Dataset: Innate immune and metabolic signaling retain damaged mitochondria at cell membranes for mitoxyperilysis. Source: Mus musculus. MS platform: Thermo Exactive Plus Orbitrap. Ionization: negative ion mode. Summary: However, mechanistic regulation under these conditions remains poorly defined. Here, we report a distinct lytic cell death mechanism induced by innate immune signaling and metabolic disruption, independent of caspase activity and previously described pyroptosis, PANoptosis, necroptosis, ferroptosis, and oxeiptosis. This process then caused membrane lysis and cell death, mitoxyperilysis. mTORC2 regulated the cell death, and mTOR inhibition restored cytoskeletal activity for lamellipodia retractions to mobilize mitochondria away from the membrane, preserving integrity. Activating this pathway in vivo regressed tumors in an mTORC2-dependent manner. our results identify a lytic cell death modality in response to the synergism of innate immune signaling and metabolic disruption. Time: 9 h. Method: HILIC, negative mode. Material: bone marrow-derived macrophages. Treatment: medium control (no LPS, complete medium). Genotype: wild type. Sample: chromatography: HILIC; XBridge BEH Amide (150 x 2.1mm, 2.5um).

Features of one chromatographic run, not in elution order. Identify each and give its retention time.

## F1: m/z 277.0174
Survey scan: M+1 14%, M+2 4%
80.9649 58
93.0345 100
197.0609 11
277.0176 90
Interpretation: Ion C13H9O5S-, likely [M-H]- of C13H10O5S; structure open. Estimated probability 0.96. Elutes at 2.6 min.
Peak formulas, by exact mass: 80.9649 = HO3S-; 93.0345 = C6H5O-; 197.0609 = C13H9O2-; 277.0176 = precursor
Chance of each structure for C13H10O5S [M-H]-: 2-phenoxycarbonylbenzenesulfonic acid, O=C(Oc1ccccc1)c1ccccc1S(=O)(=O)O, p=25%; 2-(2-hydroxybenzoyl)benzenesulfonic acid, O=C(c1ccccc1O)c1ccccc1S(=O)(=O)O, p=19%; O=C(c1ccc(O)cc1)c1ccccc1S(=O)(=O)O (in silico), p=4%; not listed, p=52%

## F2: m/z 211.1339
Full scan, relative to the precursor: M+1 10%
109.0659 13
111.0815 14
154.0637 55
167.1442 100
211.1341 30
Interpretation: Ion C12H19O3-, likely [M-H]- of C12H20O3; structure open. Estimated probability 0.99. Elutes at 3.9 min.
Peak formulas, by exact mass: 109.0659 = C7H9O-; 111.0815 = C7H11O-; 154.0637 = C8H10O3-•; 167.1442 = C11H19O-; 211.1341 = precursor
Chance of each structure for C12H20O3 [M-H]-: 2-tert-butyl-5,5-dimethyl-4-oxohex-2-enoic acid, CC(C)(C)C(=O)C=C(C(=O)O)C(C)(C)C, p=6%; 3,3-bis(2-methylpropyl)oxolane-2,5-dione, CC(C)CC1(CC(C)C)CC(=O)OC1=O, p=6%; 3,5-ditert-butyl-5-hydroxyfuran-2-one, CC(C)(C)C1=CC(O)(C(C)(C)C)OC1=O, p=6%; 3,4-ditert-butyloxolane-2,5-dione, CC(C)(C)C1C(=O)OC(=O)C1C(C)(C)C, p=3%; not listed, p=79%

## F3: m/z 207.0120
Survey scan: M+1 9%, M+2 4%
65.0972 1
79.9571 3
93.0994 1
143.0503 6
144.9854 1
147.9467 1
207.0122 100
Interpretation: Ion C10H7O3S-, likely [M-H]- of C10H8O3S; structure open. Estimated probability 0.96. Elutes at 3.1 min.
Peak formulas, by exact mass: 143.0503 = C10H7O-; 207.0122 = precursor
Chance of each structure for C10H8O3S [M-H]-: 1-naphthalenesulfonate, O=S(=O)(O)c1cccc2ccccc12, p=21%; 2-Naphthalenesulfonic acid, O=S(=O)(O)c1ccc2ccccc2c1, p=19%; not listed, p=60%

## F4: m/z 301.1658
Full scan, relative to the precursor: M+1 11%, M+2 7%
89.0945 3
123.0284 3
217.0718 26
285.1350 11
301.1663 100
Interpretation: Composition C15H25O6-; not identified further. Estimated probability 0.92. Elutes at 3.7 min.
Peak formulas, by exact mass: 217.0718 = C9H13O6-; 285.1350 = C14H21O6-; 301.1663 = precursor
Chance of each structure for C15H26O6 [M-H]-: Tributyrin (C4:0), CCCC(=O)OCC(COC(=O)CCC)OC(=O)CCC, p=30%; not listed, p=70%

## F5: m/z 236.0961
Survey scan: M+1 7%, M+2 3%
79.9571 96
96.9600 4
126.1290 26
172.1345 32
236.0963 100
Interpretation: Ion C9H18NO4S-, likely [M-H]- of C9H19NO4S; structure open. Estimated probability 0.99. Elutes at 2.6 min.
Peak formulas, by exact mass: 96.9600 = HO4S-; 126.1290 = C8H16N-; 172.1345 = C9H18NO2-; 236.0963 = precursor
Chance of each structure for C9H19NO4S [M-H]-: (dibutylamino)-oxomethanesulfonic acid, CCCCN(CCCC)C(=O)S(=O)(=O)O, p=11%; not listed, p=89%

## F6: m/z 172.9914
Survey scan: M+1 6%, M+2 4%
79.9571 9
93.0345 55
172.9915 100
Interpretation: Best structure, with high confidence: Phenylsulfate, O=S(=O)(O)Oc1ccccc1 (C6H6O4S, [M-H]-). Estimated probability 0.91. Elutes at 2.3 min.
Peak formulas, by exact mass: 93.0345 = C6H5O- from *Oc1ccccc1; 172.9915 = precursor
Chance of each structure for C6H6O4S [M-H]-: Phenylsulfate, O=S(=O)(O)Oc1ccccc1, p=91%; not listed, p=9%

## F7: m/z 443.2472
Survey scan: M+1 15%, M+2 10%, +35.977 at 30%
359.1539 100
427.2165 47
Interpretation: Formula C23H40O6S ([M-H]-), rings plus double bonds: 4. No structure assigned. Elutes at 3.8 min.
Peak formulas, by exact mass: 359.1539 = C17H27O6S-; 427.2165 = C22H35O6S-

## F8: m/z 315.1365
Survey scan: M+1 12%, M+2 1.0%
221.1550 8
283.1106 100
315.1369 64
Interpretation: Ion C15H24O5P-; neutral C15H25O5P, RDBE 4; structure open. Elutes at 3.0 min.
Peak formulas, by exact mass: 221.1550 = C14H21O2-; 283.1106 = C14H20O4P-; 315.1369 = precursor

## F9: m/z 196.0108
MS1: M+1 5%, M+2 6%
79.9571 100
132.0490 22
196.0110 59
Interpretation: Ion C5H10NO3S2-, likely [M-H]- of C5H11NO3S2; structure open. Estimated probability 0.92. Elutes at 2.5 min.
Peak formulas, by exact mass: 132.0490 = C5H10NOS-; 196.0110 = precursor

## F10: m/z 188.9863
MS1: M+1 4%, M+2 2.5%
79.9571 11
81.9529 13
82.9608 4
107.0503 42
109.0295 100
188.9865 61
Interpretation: Ion C6H5O5S-, likely [M-H]- of C6H6O5S; structure open. Estimated probability 1.00. Elutes at 2.3 min.
Peak formulas, by exact mass: 109.0295 = C6H5O2-; 188.9865 = precursor
Chance of each structure for C6H6O5S [M-H]-: Pyrocatechol sulfate, O=S(=O)(O)Oc1ccccc1O, p=45%; Quinol sulfate, O=S(=O)(O)Oc1ccc(O)cc1, p=5%; 2,6-dioxocyclohex-3-ene-1-sulfonic acid, O=C1C=CCC(=O)C1S(=O)(=O)O, p=3%; not listed, p=47%

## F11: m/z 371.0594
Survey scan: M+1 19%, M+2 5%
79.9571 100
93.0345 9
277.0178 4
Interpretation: Ion C19H15O6S-, likely [M-H]- of C19H16O6S; structure open. Estimated probability 0.96. Elutes at 2.3 min.
Peak formulas, by exact mass: 93.0345 = C6H5O-
Chance of each structure for C19H16O6S [M-H]-: 2-[hydroxy-bis(4-hydroxyphenyl)methyl]benzenesulfonic acid, O=S(=O)(O)c1ccccc1C(O)(c1ccc(O)cc1)c1ccc(O)cc1, p=29%; O=S(=O)(O)C(Oc1ccccc1)(Oc1ccccc1)Oc1ccccc1 (in silico), p=7%; not listed, p=64%

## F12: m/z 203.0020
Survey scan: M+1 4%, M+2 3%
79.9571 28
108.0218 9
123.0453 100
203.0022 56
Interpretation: Ion C7H7O5S-, likely [M-H]- of C7H8O5S; structure open. Estimated probability 1.00. Elutes at 2.3 min.
Peak formulas, by exact mass: 123.0453 = C7H7O2-; 203.0022 = precursor
Chance of each structure for C7H8O5S [M-H]-: 2-Methoxyphenol sulfate, COc1ccccc1OS(=O)(=O)O, p=26%; 3-Methoxyphenol sulfate, COc1cccc(OS(=O)(=O)O)c1, p=7%; not listed, p=67%

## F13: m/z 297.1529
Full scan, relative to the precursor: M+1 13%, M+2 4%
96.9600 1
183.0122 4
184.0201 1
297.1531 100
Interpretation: Ion C16H25O3S-, likely [M-H]- of C16H26O3S; structure open. Estimated probability 0.98. Elutes at 2.8 min.
Peak formulas, by exact mass: 183.0122 = C8H7O3S-; 184.0201 = C8H8O3S-•; 297.1531 = precursor
Chance of each structure for C16H26O3S [M-H]-: 4-decan-3-ylbenzenesulfonic acid, CCCCCCCC(CC)c1ccc(S(=O)(=O)O)cc1, p=19%; 4-decan-2-ylbenzenesulfonic acid, CCCCCCCCC(C)c1ccc(S(=O)(=O)O)cc1, p=7%; 4-decylbenzenesulfonic acid, CCCCCCCCCCc1ccc(S(=O)(=O)O)cc1, p=5%; 4-decan-5-ylbenzenesulfonic acid, CCCCCC(CCCC)c1ccc(S(=O)(=O)O)cc1, p=4%; C10-LAS, CCCCCCC(CCC)c1ccc(S(=O)(=O)O)cc1, p=4%; not listed, p=61%

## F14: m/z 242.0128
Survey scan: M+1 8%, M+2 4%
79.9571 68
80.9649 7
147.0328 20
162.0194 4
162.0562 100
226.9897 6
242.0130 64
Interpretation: Ion C9H8NO5S-, likely [M-H]- of C9H9NO5S; structure open. Likely class: Organic sulfuric acids and derivatives. Estimated probability 0.99. Elutes at 2.5 min.
Peak formulas, by exact mass: 80.9649 = HO3S-; 147.0328 = C8H5NO2-•; 162.0562 = C9H8NO2-; 242.0130 = precursor
Chance of each structure for C9H9NO5S [M-H]-: (6-methoxy-1H-indol-5-yl) hydrogen sulfate, COc1cc2[nH]ccc2cc1OS(=O)(=O)O, p=19%; Cn1ccc2cc(OS(=O)(=O)O)c(O)cc21 (in silico), p=7%; not listed, p=74%

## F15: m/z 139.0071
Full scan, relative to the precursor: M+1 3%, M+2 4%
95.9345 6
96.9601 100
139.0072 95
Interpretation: Ion C3H7O4S-, likely [M-H]- of C3H8O4S; structure open. Likely class: Organic sulfuric acids and derivatives. Estimated probability 0.99. Elutes at 2.7 min.
Peak formulas, by exact mass: 96.9601 = HO4S-; 139.0072 = precursor
Chance of each structure for C3H8O4S [M-H]-: propan-2-yl hydrogen sulfate, CC(C)OS(=O)(=O)O, p=26%; propyl hydrogen sulfate, CCCOS(=O)(=O)O, p=19%; not listed, p=55%

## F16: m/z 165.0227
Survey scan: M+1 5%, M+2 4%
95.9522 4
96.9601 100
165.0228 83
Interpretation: Ion C5H9O4S-, likely [M-H]- of C5H10O4S; structure open. Estimated probability 0.98. Elutes at 2.5 min.
Peak formulas, by exact mass: 96.9601 = HO4S-; 165.0228 = precursor
Chance of each structure for C5H10O4S [M-H]-: [(3-methylbut-2-en-1-yl)oxy]sulfonic acid, CC(C)=CCOS(=O)(=O)O, p=16%; pent-2-enyl hydrogen sulfate, CCC=CCOS(=O)(=O)O (in silico), p=3%; not listed, p=81%

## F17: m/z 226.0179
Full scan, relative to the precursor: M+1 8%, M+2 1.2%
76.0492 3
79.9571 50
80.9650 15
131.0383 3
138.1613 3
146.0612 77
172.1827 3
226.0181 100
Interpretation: Ion C9H8NO4S-, likely [M-H]- of C9H9NO4S; structure open. Likely class: Organic sulfuric acids and derivatives. Estimated probability 1.00. Elutes at 2.5 min.
Peak formulas, by exact mass: 80.9650 = HO3S-; 146.0612 = C9H8NO-; 226.0181 = precursor
Chance of each structure for C9H9NO4S [M-H]-: (3-methyl-1H-indol-5-yl) hydrogen sulfate, Cc1c[nH]c2ccc(OS(=O)(=O)O)cc12, p=8%; Cn1cc(OS(=O)(=O)O)c2ccccc21 (in silico), p=3%; not listed, p=89%

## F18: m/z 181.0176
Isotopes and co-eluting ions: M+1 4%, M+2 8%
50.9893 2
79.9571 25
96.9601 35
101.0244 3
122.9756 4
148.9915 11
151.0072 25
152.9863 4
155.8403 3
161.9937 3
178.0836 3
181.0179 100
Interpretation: Ion C5H9O5S-, likely [M-H]- of C5H10O5S; structure open. Likely class: Organic sulfuric acids and derivatives. Estimated probability 0.97. Elutes at 3.0 min.
Peak formulas, by exact mass: 96.9601 = HO4S-; 101.0244 = C4H5O3-; 122.9756 = C2H3O4S-; 148.9915 = C4H5O4S-; 151.0072 = C4H7O4S-; 152.9863 = C3H5O5S-; 181.0179 = precursor
Chance of each structure for C5H10O5S [M-H]-: CC1(COS(=O)(=O)O)COC1 (in silico), p=11%; (5-methyl-2,2-dioxo-1,3,2-dioxathian-5-yl)methanol, CC1(CO)COS(=O)(=O)OC1, p=7%; not listed, p=82%

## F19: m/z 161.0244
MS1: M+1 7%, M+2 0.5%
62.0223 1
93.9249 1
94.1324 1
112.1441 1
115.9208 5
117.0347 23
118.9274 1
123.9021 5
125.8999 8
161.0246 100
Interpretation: Ion C9H5O3-, likely [M-H]- of C9H6O3; structure open. Estimated probability 0.98. Elutes at 2.1 min.
Peak formulas, by exact mass: 117.0347 = C8H5O-; 161.0246 = precursor
Chance of each structure for C9H6O3 [M-H]-: 4-Hydroxycoumarin, O=c1cc(O)c2ccccc2o1, p=39%; not listed, p=61%

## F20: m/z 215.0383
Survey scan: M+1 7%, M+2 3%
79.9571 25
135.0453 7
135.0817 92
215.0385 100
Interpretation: Ion C9H11O4S-, likely [M-H]- of C9H12O4S; structure open. Estimated probability 1.00. Elutes at 2.2 min.
Peak formulas, by exact mass: 135.0453 = C8H7O2-; 135.0817 = C9H11O-; 215.0385 = precursor
Chance of each structure for C9H12O4S [M-H]-: 4-isopropylphenyl sulfate, CC(C)c1ccc(OS(=O)(=O)O)cc1, p=13%; CC(C)c1cccc(OS(=O)(=O)O)c1 (in silico), p=7%; not listed, p=80%

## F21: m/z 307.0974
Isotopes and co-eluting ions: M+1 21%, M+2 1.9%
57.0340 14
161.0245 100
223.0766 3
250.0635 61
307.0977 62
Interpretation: Ion C19H15O4-, likely [M-H]- of C19H16O4; structure open. Estimated probability 1.00. Elutes at 3.2 min.
Peak formulas, by exact mass: 57.0340 = C3H5O-; 161.0245 = C9H5O3-; 250.0635 = C16H10O3-•; 307.0977 = precursor
